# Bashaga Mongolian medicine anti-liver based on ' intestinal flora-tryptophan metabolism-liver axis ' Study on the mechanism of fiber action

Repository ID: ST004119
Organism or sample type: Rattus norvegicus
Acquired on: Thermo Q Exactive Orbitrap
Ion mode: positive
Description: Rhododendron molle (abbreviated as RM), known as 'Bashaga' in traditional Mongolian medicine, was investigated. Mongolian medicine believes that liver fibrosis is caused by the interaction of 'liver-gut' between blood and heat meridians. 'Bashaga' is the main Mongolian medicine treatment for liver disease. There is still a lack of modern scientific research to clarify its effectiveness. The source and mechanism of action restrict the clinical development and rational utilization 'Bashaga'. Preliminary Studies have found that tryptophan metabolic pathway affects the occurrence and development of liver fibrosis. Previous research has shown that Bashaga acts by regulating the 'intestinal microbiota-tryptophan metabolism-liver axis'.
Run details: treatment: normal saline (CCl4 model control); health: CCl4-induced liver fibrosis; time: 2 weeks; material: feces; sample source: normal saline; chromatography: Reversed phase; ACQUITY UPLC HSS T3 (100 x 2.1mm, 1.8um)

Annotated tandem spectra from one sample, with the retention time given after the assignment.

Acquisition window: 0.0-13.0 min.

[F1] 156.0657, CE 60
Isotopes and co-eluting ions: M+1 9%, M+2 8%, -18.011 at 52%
[65.039 → 15 = C5H5+ (loss of C2H5NO3); 68.944 → 15; 72.938 → 19; 82.066 → 23 = C5H8N+ (loss of C2H2O3); 83.061 → 15; 110.060 → 40 = C6H8NO+ (loss of CH2O2); 110.072 → 39; 132.959 → 18; 138.055 → 100 = C7H8NO2+ (loss of H2O); 156.066 → 45 = C7H10NO3+ (precursor)]
Interpretation: Ion C7H10NO3+, likely [M+H]+ of C7H9NO3; structure open. tR 2.49 min.

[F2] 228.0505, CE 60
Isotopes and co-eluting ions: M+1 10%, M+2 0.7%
[70.066 → 45; 72.938 → 50; 84.045 → 91 = C4H6NO+; 96.045 → 42 = C5H6NO+; 97.029 → 38 = C5H5O2+; 110.024 → 27 = C5H4NO2+; 139.039 → 100 = C7H7O3+ (loss of C2H3NO3); 154.050 → 46 = C7H8NO3+ (loss of C2H2O3); 182.045 → 35 = C8H8NO4+ (loss of CH2O2); 228.051 → 51 = C9H10NO6+ (precursor)]
Interpretation: The ion is C9H10NO6+. tR 2.74 min.

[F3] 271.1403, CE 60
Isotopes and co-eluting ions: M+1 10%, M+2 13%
[69.046 → 5 = C3H5N2+; 70.066 → 100 = C4H8N+; 71.050 → 11 = C4H7O+; 74.025 → 6 = C2H4NO2+; 84.082 → 6 = C5H10N+; 114.066 → 9 = C4H8N3O+; 116.071 → 9 = C5H10NO2+; 166.098 → 29 = C8H12N3O+; 229.129 → 15; 271.140 → 23 = C11H19N4O4+ (precursor)]
Interpretation: Ion C11H19N4O4+, likely [M+H]+ of C11H18N4O4; structure open. Likely class: Carboxylic acids and derivatives. tR 2.49 min.
Structure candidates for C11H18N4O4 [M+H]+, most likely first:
  0.16 CC(=O)NC(CCCN=C1NC(=O)C(C)N1)C(=O)O (in silico)
  0.84 not listed

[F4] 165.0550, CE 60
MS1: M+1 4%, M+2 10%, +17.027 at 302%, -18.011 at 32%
[53.040 → 11 = C4H5+; 65.039 → 10 = C5H5+; 83.930 → 7; 91.055 → 25 = C7H7+ (loss of C2H2O3); 95.050 → 100 = C6H7O+ (loss of C3H2O2); 119.049 → 24 = C8H7O+ (loss of CH2O2); 123.044 → 47 = C7H7O2+ (loss of C2H2O); 142.967 → 9; 147.044 → 7 = C9H7O2+ (loss of H2O); 148.039 → 9]
Interpretation: The ion is C9H9O3+. tR 2.60 min.

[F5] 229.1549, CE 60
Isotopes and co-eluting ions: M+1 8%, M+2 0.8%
[58.066 → 17 = C3H8N+; 60.082 → 8 = C3H10N+; 68.050 → 5 = C4H6N+; 70.066 → 100 = C4H8N+; 84.081 → 5 = C5H10N+; 96.081 → 11 = C6H10N+; 100.076 → 8 = C5H10NO+; 114.055 → 6 = C5H8NO2+; 142.086 → 31 = C7H12NO2+ (loss of C4H9NO); 229.155 → 62 = C11H21N2O3+ (precursor)]
Interpretation: The ion is C11H21N2O3+. Likely class: Carboxylic acids and derivatives. tR 2.43 min.
Structure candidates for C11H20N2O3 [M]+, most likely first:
  0.30 Tmap, CC(C(=O)N1CCCC1C(=O)[O-])[N+](C)(C)C
  0.70 not listed

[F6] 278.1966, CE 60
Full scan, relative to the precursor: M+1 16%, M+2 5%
[56.050 → 16 = C3H6N+; 58.066 → 7 = C3H8N+; 70.066 → 15 = C4H8N+; 84.082 → 6 = C5H10N+; 91.055 → 7 = C7H7+; 98.097 → 100 = C6H12N+; 114.067 → 6; 116.107 → 65 = C6H14NO+; 120.081 → 6 = C8H10N+; 278.197 → 18 = C13H28NO5+ (precursor)]
Interpretation: Ion C13H28NO5+, likely [M+H]+ of C13H27NO5; structure open. tR 3.06 min.

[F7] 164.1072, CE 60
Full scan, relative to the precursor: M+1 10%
[100.025 → 11; 105.070 → 10 = C8H9+ (loss of C2H5NO); 106.066 → 13 = C7H8N+ (loss of C3H6O); 107.073 → 100 = C7H9N+•; 118.035 → 5; 122.097 → 82 = C8H12N+ (loss of C2H2O); 164.107 → 30 = C10H14NO+ (precursor)]
Interpretation: Ion C10H14NO+, likely [M+H]+ of C10H13NO; structure open. Likely class: Benzene and substituted derivatives. tR 4.02 min.
Structure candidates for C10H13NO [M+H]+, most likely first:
  0.05 N-(2,4-Dimethylphenyl)acetamide, CC(=O)Nc1ccc(C)cc1C
  0.05 N-(5-methyl-3-methylidenecyclohexa-1,5-dien-1-yl)acetamide, C=C1C=C(NC(C)=O)C=C(C)C1
  0.03 N-(3,4-dimethylphenyl)acetamide, CC(=O)Nc1ccc(C)c(C)c1
  0.87 not listed

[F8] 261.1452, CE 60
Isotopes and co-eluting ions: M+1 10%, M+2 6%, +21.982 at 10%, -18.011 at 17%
[56.050 → 24 = C3H6N+; 69.071 → 19; 84.045 → 100 = C4H6NO+; 84.082 → 10; 86.097 → 89 = C5H12N+; 102.056 → 5 = C4H8NO2+; 130.050 → 8 = C5H8NO3+; 132.102 → 23 = C6H14NO2+; 198.113 → 7 = C10H16NO3+ (loss of CH5NO2); 244.118 → 5]
Interpretation: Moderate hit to gamma-Glutamylleucine, C(O)(CCC(N)C(=O)O)=NC(CC(C)C)C(=O)O; C11H20N2O5 as [M+H]+. The formula is firmer than the structure. Compound class: Carboxylic acids and derivatives. tR 2.85 min.

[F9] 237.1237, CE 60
[55.055 → 79 = C4H7+; 72.082 → 31 = C4H10N+; 82.066 → 21 = C5H8N+; 84.082 → 56 = C5H10N+; 94.066 → 25 = C6H8N+; 107.050 → 42 = C7H7O+; 120.081 → 22 = C8H10N+; 137.108 → 100 = C8H13N2+; 148.112 → 70 = C10H14N+ (loss of C2H3NO3); 175.123 → 42 = C11H15N2+ (loss of CH2O3)]
Interpretation: The ion is C12H17N2O3+. This ion alone may not settle the call. tR 2.81 min.

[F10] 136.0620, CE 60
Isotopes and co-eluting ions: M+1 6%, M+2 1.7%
[55.935 → 2; 67.030 → 3 = C3H3N2+ (loss of C2H3N3); 72.938 → 5; 90.948 → 3; 92.025 → 5 = C4H2N3+ (loss of CH4N2); 94.040 → 7 = C4H4N3+ (loss of CH2N2); 95.061 → 7; 109.051 → 2 = C4H5N4+ (loss of HCN); 119.036 → 29 = C5H3N4+ (loss of NH3); 136.062 → 100 = C5H6N5+ (precursor)]
Interpretation: The ion is C5H6N5+. Likely class: Imidazopyrimidines. tR 2.21 min.

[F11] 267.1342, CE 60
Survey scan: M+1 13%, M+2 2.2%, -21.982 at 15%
[56.050 → 6 = C3H6N+; 67.055 → 21 = C5H7+; 84.081 → 100 = C5H10N+; 85.065 → 7 = C5H9O+; 96.045 → 29 = C5H6NO+; 126.092 → 6 = C7H12NO+; 130.086 → 12 = C6H12NO2+; 136.062 → 36 = C4H10NO4+; 197.056 → 8 = C8H9N2O4+ (loss of C5H10); 267.134 → 38 = C13H19N2O4+ (precursor)]
Interpretation: The ion is C13H19N2O4+. Likely class: Carboxylic acids and derivatives. tR 2.53 min.
Structure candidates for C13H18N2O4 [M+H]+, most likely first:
  0.12 CC(=O)NC(CCCCn1ccc(=O)cc1)C(=O)O (in silico)
  0.03 CC(=O)NC(CCCC[n+]1cccc(O)c1)C(=O)[O-] (in silico)
  0.85 not listed

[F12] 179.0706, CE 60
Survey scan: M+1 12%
[67.055 → 14 = C5H7+; 91.055 → 10 = C7H7+ (loss of C3H4O3); 95.050 → 13 = C6H7O+ (loss of C4H4O2); 105.071 → 8 = C8H9+ (loss of C2H2O3); 115.055 → 8 = C9H7+ (loss of CH2O2 + H2O); 123.044 → 100 = C7H7O2+ (loss of C3H4O); 137.060 → 11 = C8H9O2+ (loss of C2H2O); 151.076 → 8 = C9H11O2+ (loss of CO); 161.060 → 9 = C10H9O2+ (loss of H2O); 179.071 → 56 = C10H11O3+ (precursor)]
Interpretation: Ion C10H11O3+, likely [M+H]+ of C10H10O3; structure open. tR 3.21 min.

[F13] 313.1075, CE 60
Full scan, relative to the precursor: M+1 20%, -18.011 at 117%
[67.055 → 32 = C5H7+; 79.055 → 45 = C6H7+; 91.055 → 43 = C7H7+; 95.050 → 33 = C6H7O+; 107.050 → 100 = C7H7O+; 178.078 → 57 = C14H10+•; 181.065 → 32 = C13H9O+; 249.091 → 47; 267.102 → 95; 295.097 → 97]
Interpretation: The ion is C18H17O5+. tR 3.56 min.

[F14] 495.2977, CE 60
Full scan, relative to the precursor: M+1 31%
[58.066 → 17 = C3H8N+; 84.082 → 100 = C5H10N+; 98.097 → 14 = C6H12N+; 100.076 → 34 = C5H10NO+; 107.050 → 17 = C7H7O+; 112.113 → 42 = C7H14N+; 155.118 → 20 = C8H15N2O+; 225.091 → 44; 466.270 → 24; 495.297 → 46 = C28H39N4O4+ (precursor)]
Interpretation: Ion C28H39N4O4+, likely [M+H]+ of C28H38N4O4; structure open. tR 2.92 min.
Structure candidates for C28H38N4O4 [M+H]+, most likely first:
  0.12 O=C1CC2NCCCNCCCCN(CCCN1)C(=O)CCc1ccc(O)c(c1)Oc1ccc2cc1 (in silico)
  0.88 not listed

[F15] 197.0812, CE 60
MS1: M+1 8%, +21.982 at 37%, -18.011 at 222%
[72.938 → 29; 74.938 → 23; 79.055 → 22 = C6H7+; 90.948 → 13; 91.055 → 34 = C7H7+; 95.050 → 24 = C6H7O+; 103.055 → 16 = C8H7+ (loss of C2H6O4); 137.060 → 100 = C8H9O2+ (loss of C2H4O2); 151.076 → 80 = C9H11O2+ (loss of CH2O2); 179.070 → 44 = C10H11O3+ (loss of H2O)]
Interpretation: Ion C10H13O4+, likely [M+H]+ of C10H12O4; structure open. tR 3.59 min.
Structure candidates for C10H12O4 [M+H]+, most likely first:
  0.26 3-(3-hydroxy-5-methoxyphenyl)propanoic acid, COc1cc(O)cc(CCC(=O)O)c1
  0.03 Xanthoxylin, COc1cc(O)c(C(C)=O)c(OC)c1
  0.71 not listed

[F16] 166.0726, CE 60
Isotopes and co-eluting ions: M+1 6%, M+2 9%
[55.030 → 6 = C2H3N2+; 67.030 → 6 = C3H3N2+ (loss of C3H5N3O); 69.046 → 10 = C3H5N2+ (loss of C3H3N3O); 79.030 → 6 = C4H3N2+ (loss of C2H5N3O); 94.041 → 5 = C4H4N3+ (loss of C2H4N2O); 107.024 → 7 = C5H3N2O+ (loss of CH5N3); 124.051 → 27 = C5H6N3O+ (loss of CH2N2); 142.061 → 8; 149.046 → 25 = C6H5N4O+ (loss of NH3); 166.073 → 100 = C6H8N5O+ (precursor)]
Interpretation: Ion C6H8N5O+, likely [M+H]+ of C6H7N5O; structure open. Likely class: Imidazopyrimidines. tR 2.42 min.
Structure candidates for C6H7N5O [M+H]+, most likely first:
  0.24 7-MeG, Cn1cnc2nc(N)nc(O)c21
  0.05 9-Methylguanine, Cn1cnc2c(O)nc(N)nc21
  0.71 not listed

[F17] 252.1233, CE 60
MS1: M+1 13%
[103.055 → 23 = C8H7+; 105.070 → 65 = C8H9+; 115.055 → 23 = C9H7+; 132.081 → 27 = C9H10N+; 133.065 → 36 = C9H9O+; 160.076 → 100 = C10H10NO+ (loss of C3H8O3); 161.060 → 25 = C10H9O2+ (loss of C3H9NO2); 191.094 → 32 = C11H13NO2+•; 193.086 → 20 = C11H13O3+ (loss of C2H5NO); 252.123 → 60 = C13H18NO4+ (precursor)]
Interpretation: The ion is C13H18NO4+. tR 3.84 min.

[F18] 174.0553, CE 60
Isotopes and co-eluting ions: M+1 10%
[91.055 → 14 = C7H7+ (loss of C3HNO2); 95.050 → 5; 104.050 → 8 = C7H6N+ (loss of C3H2O2); 118.066 → 7 = C8H8N+ (loss of C2O2); 128.050 → 59 = C9H6N+ (loss of CH2O2); 132.045 → 19 = C8H6NO+ (loss of C2H2O); 146.060 → 100 = C9H8NO+ (loss of CO)]
Interpretation: The ion is C10H8NO2+. Likely class: Indoles and derivatives. tR 3.38 min.
Structure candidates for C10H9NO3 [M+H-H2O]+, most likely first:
  0.30 (2-oxo-2,3-dihydro-1H-indol-3-yl)acetic acid, O=C(O)CC1C(O)=Nc2ccccc21
  0.70 not listed

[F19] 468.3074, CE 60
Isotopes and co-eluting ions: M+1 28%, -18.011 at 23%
[55.055 → 10 = C4H7+; 67.055 → 11 = C5H7+; 79.055 → 7 = C6H7+; 81.070 → 7 = C6H9+; 83.061 → 31 = C4H7N2+; 93.045 → 23 = C5H5N2+; 95.061 → 10 = C5H7N2+; 110.072 → 100 = C5H8N3+; 156.077 → 32 = C6H10N3O2+; 468.308 → 25 = C24H42N3O6+ (precursor)]
Interpretation: Ion formula probably C24H42N3O6+. Likely class: Carboxylic acids and derivatives. tR 3.38 min.

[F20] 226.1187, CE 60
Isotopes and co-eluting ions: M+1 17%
[68.050 → 24 = C4H6N+; 72.938 → 9; 81.045 → 5 = C4H5N2+; 83.061 → 13 = C4H7N2+; 95.061 → 33 = C5H7N2+; 96.069 → 47; 109.076 → 100 = C6H9N2+; 153.066 → 15 = C7H9N2O2+ (loss of C3H7NO); 170.092 → 5; 226.119 → 38 = C10H16N3O3+ (precursor)]
Interpretation: Ion C10H16N3O3+, likely [M+H]+ of C10H15N3O3; structure open. Likely class: Carboxylic acids and derivatives. tR 2.39 min.
Structure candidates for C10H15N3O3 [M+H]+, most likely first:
  0.21 CCC(=O)NC(Cc1cncn1C)C(=O)O (in silico)
  0.79 not listed
